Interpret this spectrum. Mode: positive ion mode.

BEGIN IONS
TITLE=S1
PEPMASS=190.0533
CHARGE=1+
91.0594 149 C4H11S+ loss of C3HNO3
92.0546 103 C3H10NS+ loss of C4H2O3
116.0542 413 C5H10NS+ loss of C2H2O3
117.0603 165
118.0670 143
134.0672 176
144.0487 379 C6H10NOS+ loss of CH2O2
146.0648 999 C6H12NOS+ loss of CO2
148.0430 123 C5H10NO2S+ loss of C2H2O
149.1118 681
150.1183 302
161.1092 105
162.0596 701 C6H12NO2S+ loss of CO
163.1297 114
END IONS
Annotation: The ion is C7H12NO3S+. Likely class: Carboxylic acids and derivatives. tR 2.8 min.
Structure candidates for C7H11NO3S [M+H]+, most likely first: CC(NC1CCSC1=O)C(=O)O 23%; CC1(C)SCC(C(=O)O)N1C=O 4%; not listed 73%

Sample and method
Organism or sample type: Mus musculus
Mass spectrometer: impact
Preparation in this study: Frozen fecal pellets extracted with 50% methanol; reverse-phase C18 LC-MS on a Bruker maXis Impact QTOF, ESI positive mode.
Material: feces
Health: Chagas disease (infected)
Treatment: Trypanosoma cruzi infection (CL+Luc)
Infection phase: post
Time: day 10 post-infection
Method: LC-MS C18 positive ESI, maXis Impact
Extract: 50% methanol
Latitude and longitude as deposited: 32.84 N, 117.26 W
